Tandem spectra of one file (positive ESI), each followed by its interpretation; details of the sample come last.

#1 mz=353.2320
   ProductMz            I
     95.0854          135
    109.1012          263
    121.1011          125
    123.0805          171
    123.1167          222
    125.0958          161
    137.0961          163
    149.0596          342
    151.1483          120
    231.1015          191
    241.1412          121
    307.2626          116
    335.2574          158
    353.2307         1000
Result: Ion formula C20H33O5+; adduct and structure open. Observed at 9.0 min.
Assigned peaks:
- 95.0854 = C7H11+
- 109.1012 = C8H13+
- 121.1011 = C9H13+
- 123.0805 = C8H11O+
- 123.1167 = C9H15+
- 125.0958 = C8H13O+
- 137.0961 = C9H13O+
- 149.0596 = C9H9O2+
- 151.1483 = C11H19+
- 353.2307 = precursor

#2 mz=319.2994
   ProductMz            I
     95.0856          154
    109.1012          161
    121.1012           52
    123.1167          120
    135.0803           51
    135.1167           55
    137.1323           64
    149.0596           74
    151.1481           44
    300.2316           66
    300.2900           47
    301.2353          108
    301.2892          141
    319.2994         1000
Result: Ion formula C22H39O+; adduct and structure open. Class: Fatty Acyls. Observed at 21.5 min.
Assigned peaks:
- 95.0856 = C7H11+
- 109.1012 = C8H13+
- 121.1012 = C9H13+
- 123.1167 = C9H15+
- 135.0803 = C9H11O+
- 135.1167 = C10H15+
- 137.1323 = C10H17+
- 151.1481 = C11H19+
- 301.2892 = C22H37+
- 319.2994 = precursor

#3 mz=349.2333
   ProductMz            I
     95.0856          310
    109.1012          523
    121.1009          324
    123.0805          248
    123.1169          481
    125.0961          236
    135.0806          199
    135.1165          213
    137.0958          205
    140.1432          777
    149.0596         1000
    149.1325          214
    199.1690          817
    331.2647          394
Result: Ion C16H33N2O6+; neutral C16H32N2O6, RDBE 2; structure open. Observed at 12.6 min.
Assigned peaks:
- 95.0856 = C7H11+
- 109.1012 = C8H13+
- 121.1009 = C9H13+
- 123.0805 = C8H11O+
- 123.1169 = C9H15+
- 125.0961 = C8H13O+
- 135.0806 = C9H11O+
- 135.1165 = C10H15+
- 137.0958 = C9H13O+
- 140.1432 = C9H18N+
- 149.0596 = C9H9O2+
- 149.1325 = C11H17+
- 199.1690 = C12H23O2+

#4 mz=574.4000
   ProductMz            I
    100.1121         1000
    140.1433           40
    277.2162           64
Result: No confident match or formula. Observed at 19.3 min.

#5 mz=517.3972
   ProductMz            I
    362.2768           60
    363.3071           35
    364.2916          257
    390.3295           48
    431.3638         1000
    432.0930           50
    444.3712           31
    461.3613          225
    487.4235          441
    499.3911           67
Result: Unassigned. Observed at 17.6 min.

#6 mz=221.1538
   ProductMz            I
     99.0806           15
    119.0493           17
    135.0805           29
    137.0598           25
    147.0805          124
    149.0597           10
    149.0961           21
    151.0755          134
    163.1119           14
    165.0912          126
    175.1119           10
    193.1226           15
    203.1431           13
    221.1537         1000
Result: Ion formula C14H21O2+; adduct and structure open. Class: Organooxygen compounds. Observed at 13.6 min.
Assigned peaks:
- 99.0806 = C6H11O+
- 119.0493 = C8H7O+
- 135.0805 = C9H11O+
- 137.0598 = C8H9O2+
- 147.0805 = C10H11O+
- 149.0597 = C9H9O2+
- 149.0961 = C10H13O+
- 151.0755 = C9H11O2+
- 163.1119 = C11H15O+
- 165.0912 = C10H13O2+
- 175.1119 = C12H15O+
- 193.1226 = C12H17O2+
- 203.1431 = C14H19O+
- 221.1537 = precursor

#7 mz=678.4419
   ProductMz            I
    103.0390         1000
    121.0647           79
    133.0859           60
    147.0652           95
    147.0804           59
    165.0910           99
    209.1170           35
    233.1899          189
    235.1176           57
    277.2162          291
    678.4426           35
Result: Likely formula C34H60O12 ([M+NH4]+, ion C34H64NO12+). Observed at 15.7 min.
Chance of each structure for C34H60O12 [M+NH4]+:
- CC(C)(C)CC(C)(C)c1ccc(OCCOCCOCCOCCOCCOCCOCCOCCOCCOCC(=O)O)cc1 (in silico) 14%
- CCCCCCCCc1ccc(OCCOCCOCCOCCOCCOCCOCCOCCOCCOCC(=O)O)cc1 14%
- other 72%
Assigned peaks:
- 103.0390 = C4H7O3+
- 121.0647 = C8H9O+
- 133.0859 = C6H13O3+
- 147.0652 = C6H11O4+
- 147.0804 = C10H11O+
- 165.0910 = C10H13O2+
- 233.1899 = C16H25O+
- 235.1176 = C10H19O6+
- 277.2162 = C18H29O2+
- 678.4426 = precursor

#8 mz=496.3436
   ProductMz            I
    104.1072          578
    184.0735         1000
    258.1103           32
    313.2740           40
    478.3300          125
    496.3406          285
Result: Ion formula C24H51NO7P+; adduct and structure open. Observed at 19.8 min.
Assigned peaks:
- 104.1072 = C5H14NO+
- 184.0735 = C5H15NO4P+
- 313.2740 = C19H37O3+
- 478.3300 = C24H49NO6P+
- 496.3406 = precursor

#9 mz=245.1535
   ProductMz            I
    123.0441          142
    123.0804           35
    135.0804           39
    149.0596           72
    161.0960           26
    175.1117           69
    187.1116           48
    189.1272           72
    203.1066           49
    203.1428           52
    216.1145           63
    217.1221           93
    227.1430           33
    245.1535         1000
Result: Ion formula C16H21O2+; adduct and structure open. Observed at 11.4 min.
Assigned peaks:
- 123.0441 = C7H7O2+
- 123.0804 = C8H11O+
- 135.0804 = C9H11O+
- 149.0596 = C9H9O2+
- 161.0960 = C11H13O+
- 175.1117 = C12H15O+
- 187.1116 = C13H15O+
- 189.1272 = C13H17O+
- 203.1066 = C13H15O2+
- 203.1428 = C14H19O+
- 216.1145 = C14H16O2+•
- 217.1221 = C14H17O2+
- 227.1430 = C16H19O+
- 245.1535 = precursor

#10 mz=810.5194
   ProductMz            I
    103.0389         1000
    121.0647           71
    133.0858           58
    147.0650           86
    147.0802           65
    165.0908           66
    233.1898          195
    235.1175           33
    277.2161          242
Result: Likely formula C40H72O15 ([M+NH4]+, ion C40H76NO15+). Observed at 14.9 min.
Chance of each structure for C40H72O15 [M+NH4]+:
- CCCCCCCCc1ccc(OCCOCCOCCOCCOCCOCCOCCOCCOCCOCCOCCOCCOCC(=O)O)cc1 25%
- CC(C)(C)CC(C)(C)c1ccc(OCCOCCOCCOCCOCCOCCOCCOCCOCCOCCOCCOCCOCC(=O)O)cc1 (in silico) 13%
- other 62%
Assigned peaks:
- 103.0389 = C4H7O3+
- 121.0647 = C8H9O+
- 133.0858 = C6H13O3+
- 147.0650 = C6H11O4+
- 147.0802 = C10H11O+
- 165.0908 = C10H13O2+
- 233.1898 = C16H25O+
- 277.2161 = C18H29O2+

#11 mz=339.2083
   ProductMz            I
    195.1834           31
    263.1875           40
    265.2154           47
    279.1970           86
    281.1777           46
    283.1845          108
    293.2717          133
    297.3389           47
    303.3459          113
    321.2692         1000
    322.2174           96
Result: Not annotated. Observed at 20.2 min.

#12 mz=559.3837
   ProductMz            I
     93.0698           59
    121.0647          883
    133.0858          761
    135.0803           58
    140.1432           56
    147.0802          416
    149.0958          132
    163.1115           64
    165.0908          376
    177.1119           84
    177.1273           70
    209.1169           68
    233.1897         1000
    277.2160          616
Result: Ion formula C30H55O9+; adduct and structure open. Observed at 14.4 min.
Assigned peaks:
- 93.0698 = C7H9+
- 121.0647 = C8H9O+
- 133.0858 = C6H13O3+
- 135.0803 = C9H11O+
- 147.0802 = C10H11O+
- 149.0958 = C10H13O+
- 163.1115 = C11H15O+
- 165.0908 = C10H13O2+
- 177.1119 = C8H17O4+
- 177.1273 = C12H17O+
- 209.1169 = C12H17O3+
- 233.1897 = C16H25O+
- 277.2160 = C18H29O2+

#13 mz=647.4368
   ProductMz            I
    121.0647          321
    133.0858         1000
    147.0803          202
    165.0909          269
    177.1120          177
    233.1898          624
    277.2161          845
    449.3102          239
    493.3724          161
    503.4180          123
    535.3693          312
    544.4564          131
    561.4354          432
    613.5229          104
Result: Likely formula C34H62O11 ([M+H]+, ion C34H63O11+). Observed at 14.0 min.
Chance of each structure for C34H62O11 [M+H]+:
- Oxtoxynol-10, CC(C)(C)CC(C)(C)c1ccc(OCCOCCOCCOCCOCCOCCOCCOCCOCCOCCO)cc1 45%
- CCCCCCCCc1ccc(OCCOCCOCCOCCOCCOCCOCCOCCOCCOCCO)cc1 10%
- CC(C)(C)CC(C)(C)c1ccccc1OCCOCCOCCOCCOCCOCCOCCOCCOCCOCCO 4%
- other 41%
Assigned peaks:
- 121.0647 = C8H9O+
- 133.0858 = C6H13O3+
- 147.0803 = C10H11O+
- 165.0909 = C10H13O2+
- 177.1120 = C8H17O4+
- 233.1898 = C16H25O+
- 277.2161 = C18H29O2+
- 449.3102 = C23H45O8+
- 493.3724 = C26H53O8+
- 561.4354 = C31H61O8+

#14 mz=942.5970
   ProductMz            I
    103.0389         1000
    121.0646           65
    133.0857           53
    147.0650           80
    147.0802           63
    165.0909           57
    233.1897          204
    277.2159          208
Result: Likely formula C46H84O18 ([M+NH4]+, ion C46H88NO18+). Observed at 14.4 min.
Chance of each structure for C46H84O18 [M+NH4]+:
- CCCCCCCCc1ccc(OCCOCCOCCOCCOCCOCCOCCOCCOCCOCCOCCOCCOCCOCCOCCOCC(=O)O)cc1 31%
- CC(C)(C)CC(C)(C)c1ccc(OCCOCCOCCOCCOCCOCCOCCOCCOCCOCCOCCOCCOCCOCCOCCOCC(=O)O)cc1 (in silico) 12%
- other 57%
Assigned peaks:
- 103.0389 = C4H7O3+
- 121.0646 = C8H9O+
- 133.0857 = C6H13O3+
- 147.0650 = C6H11O4+
- 147.0802 = C10H11O+
- 165.0909 = C10H13O2+
- 233.1897 = C16H25O+
- 277.2159 = C18H29O2+

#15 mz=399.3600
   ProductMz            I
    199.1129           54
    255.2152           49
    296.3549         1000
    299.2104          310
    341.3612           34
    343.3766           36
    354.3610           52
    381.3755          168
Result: No confident match or formula. Observed at 19.3 min.

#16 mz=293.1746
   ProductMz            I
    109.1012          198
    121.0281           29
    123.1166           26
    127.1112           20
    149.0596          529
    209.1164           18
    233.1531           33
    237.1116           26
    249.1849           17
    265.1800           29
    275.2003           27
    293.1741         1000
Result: Ion formula C17H25O4+; adduct and structure open. Observed at 12.9 min.
Assigned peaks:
- 109.1012 = C8H13+
- 121.0281 = C7H5O2+
- 123.1166 = C9H15+
- 149.0596 = C9H9O2+
- 233.1531 = C15H21O2+
- 237.1116 = C13H17O4+
- 265.1800 = C16H25O3+
- 293.1741 = precursor

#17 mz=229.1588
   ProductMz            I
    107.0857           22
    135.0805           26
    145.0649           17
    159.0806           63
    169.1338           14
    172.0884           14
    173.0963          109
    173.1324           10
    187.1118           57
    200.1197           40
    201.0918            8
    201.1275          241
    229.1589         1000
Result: Ion formula C16H21O+; adduct and structure open. Observed at 13.0 min.
Assigned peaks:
- 107.0857 = C8H11+
- 135.0805 = C9H11O+
- 145.0649 = C10H9O+
- 159.0806 = C11H11O+
- 173.0963 = C12H13O+
- 173.1324 = C13H17+
- 187.1118 = C13H15O+
- 200.1197 = C14H16O+•
- 201.1275 = C14H17O+
- 229.1589 = precursor

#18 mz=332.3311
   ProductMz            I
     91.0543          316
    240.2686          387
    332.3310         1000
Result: [M]+ of C23H42N: Benzyl-dimethyl-tetradecylammonium, CCCCCCCCCCCCCC[N+](C)(C)Cc1ccccc1, or an isomer much like it. Class: Benzene and substituted derivatives. Observed at 18.8 min.
Chance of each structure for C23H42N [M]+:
- Benzyl-dimethyl-tetradecylammonium, CCCCCCCCCCCCCC[N+](C)(C)Cc1ccccc1 97%
- other 3%
Assigned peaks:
- 91.0543 = C7H7+
- 240.2686 = C16H34N+
- 332.3310 = precursor

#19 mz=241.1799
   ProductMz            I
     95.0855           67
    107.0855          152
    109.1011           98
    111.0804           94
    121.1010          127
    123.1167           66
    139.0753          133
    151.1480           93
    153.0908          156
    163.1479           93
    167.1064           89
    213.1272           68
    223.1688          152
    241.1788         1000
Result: Ion formula C14H25O3+; adduct and structure open. Observed at 9.1 min.
Assigned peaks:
- 95.0855 = C7H11+
- 107.0855 = C8H11+
- 109.1011 = C8H13+
- 111.0804 = C7H11O+
- 121.1010 = C9H13+
- 123.1167 = C9H15+
- 139.0753 = C8H11O2+
- 151.1480 = C11H19+
- 153.0908 = C9H13O2+
- 163.1479 = C12H19+
- 167.1064 = C10H15O2+
- 223.1688 = C14H23O2+
- 241.1788 = precursor

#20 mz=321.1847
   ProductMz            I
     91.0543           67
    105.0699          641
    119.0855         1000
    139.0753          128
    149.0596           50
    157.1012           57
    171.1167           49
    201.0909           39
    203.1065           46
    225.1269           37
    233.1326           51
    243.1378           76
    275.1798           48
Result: Ion formula C22H25O2+; adduct and structure open. Observed at 14.3 min.
Assigned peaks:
- 91.0543 = C7H7+
- 105.0699 = C8H9+
- 119.0855 = C9H11+
- 139.0753 = C8H11O2+
- 149.0596 = C9H9O2+
- 157.1012 = C12H13+
- 171.1167 = C13H15+
- 203.1065 = C13H15O2+
- 233.1326 = C18H17+
- 243.1378 = C16H19O2+
- 275.1798 = C21H23+

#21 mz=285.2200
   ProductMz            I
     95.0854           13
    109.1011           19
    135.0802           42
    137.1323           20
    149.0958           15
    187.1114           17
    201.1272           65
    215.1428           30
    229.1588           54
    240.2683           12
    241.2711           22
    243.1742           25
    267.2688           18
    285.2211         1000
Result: Ion formula C20H29O+; adduct and structure open. Observed at 21.7 min.
Assigned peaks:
- 95.0854 = C7H11+
- 109.1011 = C8H13+
- 135.0802 = C9H11O+
- 137.1323 = C10H17+
- 149.0958 = C10H13O+
- 187.1114 = C13H15O+
- 201.1272 = C14H17O+
- 215.1428 = C15H19O+
- 229.1588 = C16H21O+
- 243.1742 = C17H23O+
- 285.2211 = precursor

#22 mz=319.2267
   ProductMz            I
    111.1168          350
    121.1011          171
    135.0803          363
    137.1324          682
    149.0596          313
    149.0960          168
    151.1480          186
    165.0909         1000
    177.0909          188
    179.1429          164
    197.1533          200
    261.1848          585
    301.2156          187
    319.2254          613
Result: Ion formula C20H31O3+; adduct and structure open. Observed at 15.3 min.
Assigned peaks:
- 111.1168 = C8H15+
- 121.1011 = C9H13+
- 135.0803 = C9H11O+
- 137.1324 = C10H17+
- 149.0596 = C9H9O2+
- 149.0960 = C10H13O+
- 151.1480 = C11H19+
- 165.0909 = C10H13O2+
- 177.0909 = C11H13O2+
- 179.1429 = C12H19O+
- 197.1533 = C12H21O2+
- 261.1848 = C17H25O2+
- 301.2156 = C20H29O2+
- 319.2254 = precursor

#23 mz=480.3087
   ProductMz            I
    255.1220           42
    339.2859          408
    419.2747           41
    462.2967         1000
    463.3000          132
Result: Level 3: LPE 18:1 | C23H46NO7P | [M+H]+. Observed at 21.3 min.
Assigned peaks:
- 462.2967 = C23H45NO6P+

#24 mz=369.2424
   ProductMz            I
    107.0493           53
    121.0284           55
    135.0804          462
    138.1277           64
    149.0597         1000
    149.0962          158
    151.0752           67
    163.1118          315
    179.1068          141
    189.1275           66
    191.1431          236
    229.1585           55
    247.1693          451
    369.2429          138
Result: Ion formula C24H33O3+; adduct and structure open. Observed at 21.9 min.
Assigned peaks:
- 107.0493 = C7H7O+
- 121.0284 = C7H5O2+
- 135.0804 = C9H11O+
- 149.0597 = C9H9O2+
- 149.0962 = C10H13O+
- 151.0752 = C9H11O2+
- 163.1118 = C11H15O+
- 179.1068 = C11H15O2+
- 189.1275 = C13H17O+
- 191.1431 = C13H19O+
- 229.1585 = C16H21O+
- 247.1693 = C16H23O2+
- 369.2429 = precursor

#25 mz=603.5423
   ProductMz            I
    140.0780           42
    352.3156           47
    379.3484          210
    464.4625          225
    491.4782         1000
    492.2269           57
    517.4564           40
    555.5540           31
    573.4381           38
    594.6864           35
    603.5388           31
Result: No confident match or formula. Observed at 18.2 min.

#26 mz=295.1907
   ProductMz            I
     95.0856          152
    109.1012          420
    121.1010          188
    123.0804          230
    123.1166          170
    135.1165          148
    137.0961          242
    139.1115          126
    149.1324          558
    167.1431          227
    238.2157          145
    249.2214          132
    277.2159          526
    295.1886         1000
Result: Ion formula C17H27O4+; adduct and structure open. Observed at 9.2 min.
Assigned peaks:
- 95.0856 = C7H11+
- 109.1012 = C8H13+
- 121.1010 = C9H13+
- 123.0804 = C8H11O+
- 123.1166 = C9H15+
- 135.1165 = C10H15+
- 137.0961 = C9H13O+
- 139.1115 = C9H15O+
- 149.1324 = C11H17+
- 167.1431 = C11H19O+
- 295.1886 = precursor

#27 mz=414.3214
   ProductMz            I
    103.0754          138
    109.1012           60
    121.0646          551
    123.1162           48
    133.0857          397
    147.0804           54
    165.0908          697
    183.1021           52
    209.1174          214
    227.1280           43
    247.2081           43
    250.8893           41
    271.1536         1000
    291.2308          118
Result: Likely formula C23H40O5 ([M+NH4]+, ion C23H44NO5+). Observed at 18.3 min.
Chance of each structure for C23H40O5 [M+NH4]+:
- CCCCCCC(C)(C)c1ccc(OCCOCCOCCOCCO)cc1 19%
- other 81%
Assigned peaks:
- 103.0754 = C5H11O2+
- 109.1012 = C8H13+
- 121.0646 = C8H9O+
- 123.1162 = C9H15+
- 147.0804 = C10H11O+
- 165.0908 = C10H13O2+
- 183.1021 = C10H15O3+
- 209.1174 = C12H17O3+
- 227.1280 = C12H19O4+
- 271.1536 = C14H23O5+

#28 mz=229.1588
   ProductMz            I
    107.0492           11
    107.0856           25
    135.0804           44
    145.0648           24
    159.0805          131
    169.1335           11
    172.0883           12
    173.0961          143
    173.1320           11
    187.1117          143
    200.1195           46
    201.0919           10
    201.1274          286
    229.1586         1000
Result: Ion formula C16H21O+; adduct and structure open. Observed at 10.3 min.
Assigned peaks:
- 107.0856 = C8H11+
- 135.0804 = C9H11O+
- 145.0648 = C10H9O+
- 159.0805 = C11H11O+
- 173.0961 = C12H13O+
- 187.1117 = C13H15O+
- 200.1195 = C14H16O+•
- 201.1274 = C14H17O+
- 229.1586 = precursor

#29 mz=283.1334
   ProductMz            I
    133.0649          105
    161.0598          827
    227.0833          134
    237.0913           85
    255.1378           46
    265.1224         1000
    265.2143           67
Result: Ion formula C18H19O3+; adduct and structure open. Observed at 9.6 min.
Assigned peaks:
- 133.0649 = C9H9O+
- 161.0598 = C10H9O2+
- 237.0913 = C16H13O2+
- 255.1378 = C17H19O2+
- 265.1224 = C18H17O2+

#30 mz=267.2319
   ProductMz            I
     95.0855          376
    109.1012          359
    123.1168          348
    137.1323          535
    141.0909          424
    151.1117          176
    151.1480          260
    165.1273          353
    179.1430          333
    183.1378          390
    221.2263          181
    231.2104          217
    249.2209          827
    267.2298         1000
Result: Likely formula C17H30O2 ([M+H]+, ion C17H31O2+). Observed at 20.8 min.
Chance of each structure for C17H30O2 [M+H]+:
- 4-dodecyl-2-methyl-2H-furan-5-one, CCCCCCCCCCCCC1=CC(C)OC1=O 22%
- Capensifuranone, CCCC(C)CC(C)CC(C)C1OC(=O)C(C)=C1C 7%
- 2-heptyl-4-hexyl-2H-furan-5-one, CCCCCCCC1C=C(CCCCCC)C(=O)O1 6%
- other 65%
Assigned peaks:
- 95.0855 = C7H11+
- 109.1012 = C8H13+
- 123.1168 = C9H15+
- 137.1323 = C10H17+
- 141.0909 = C8H13O2+
- 151.1117 = C10H15O+
- 151.1480 = C11H19+
- 165.1273 = C11H17O+
- 179.1430 = C12H19O+
- 183.1378 = C11H19O2+
- 221.2263 = C16H29+
- 231.2104 = C17H27+
- 249.2209 = C17H29O+
- 267.2298 = precursor

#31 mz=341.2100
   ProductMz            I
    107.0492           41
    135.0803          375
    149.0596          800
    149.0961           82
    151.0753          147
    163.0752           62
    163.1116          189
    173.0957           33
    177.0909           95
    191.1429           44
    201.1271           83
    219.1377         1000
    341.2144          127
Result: Ion formula C22H29O3+; adduct and structure open. Observed at 19.0 min.
Assigned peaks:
- 107.0492 = C7H7O+
- 135.0803 = C9H11O+
- 149.0596 = C9H9O2+
- 149.0961 = C10H13O+
- 151.0753 = C9H11O2+
- 163.0752 = C10H11O2+
- 163.1116 = C11H15O+
- 177.0909 = C11H13O2+
- 191.1429 = C13H19O+
- 201.1271 = C14H17O+
- 219.1377 = C14H19O2+
- 341.2144 = precursor

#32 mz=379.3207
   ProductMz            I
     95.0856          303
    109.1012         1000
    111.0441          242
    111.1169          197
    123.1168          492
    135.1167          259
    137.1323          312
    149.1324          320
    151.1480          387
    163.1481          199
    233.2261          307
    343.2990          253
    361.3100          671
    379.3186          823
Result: Ion formula C24H43O3+; adduct and structure open. Observed at 20.1 min.
Assigned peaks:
- 95.0856 = C7H11+
- 109.1012 = C8H13+
- 111.0441 = C6H7O2+
- 111.1169 = C8H15+
- 123.1168 = C9H15+
- 135.1167 = C10H15+
- 137.1323 = C10H17+
- 149.1324 = C11H17+
- 151.1480 = C11H19+
- 163.1481 = C12H19+
- 233.2261 = C17H29+
- 343.2990 = C24H39O+
- 361.3100 = C24H41O2+
- 379.3186 = precursor

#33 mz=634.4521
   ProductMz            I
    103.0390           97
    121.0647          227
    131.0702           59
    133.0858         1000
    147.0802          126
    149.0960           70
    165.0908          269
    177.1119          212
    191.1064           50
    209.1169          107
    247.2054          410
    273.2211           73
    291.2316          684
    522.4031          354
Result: Ion formula C33H64NO10+; adduct and structure open. Observed at 17.1 min.
Assigned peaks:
- 103.0390 = C4H7O3+
- 121.0647 = C8H9O+
- 131.0702 = C6H11O3+
- 133.0858 = C6H13O3+
- 147.0802 = C10H11O+
- 149.0960 = C10H13O+
- 165.0908 = C10H13O2+
- 177.1119 = C8H17O4+
- 191.1064 = C12H15O2+
- 209.1169 = C12H17O3+
- 247.2054 = C17H27O+
- 273.2211 = C19H29O+
- 291.2316 = C19H31O2+
- 522.4031 = C27H56NO8+

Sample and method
Source: Homo sapiens
Mass spectrometer: LTQ Orbitrap Velos
Treatment: mock infection
Material: primary human airway epithelial cells
Method: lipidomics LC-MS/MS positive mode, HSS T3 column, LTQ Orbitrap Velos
Time: 0 h
Data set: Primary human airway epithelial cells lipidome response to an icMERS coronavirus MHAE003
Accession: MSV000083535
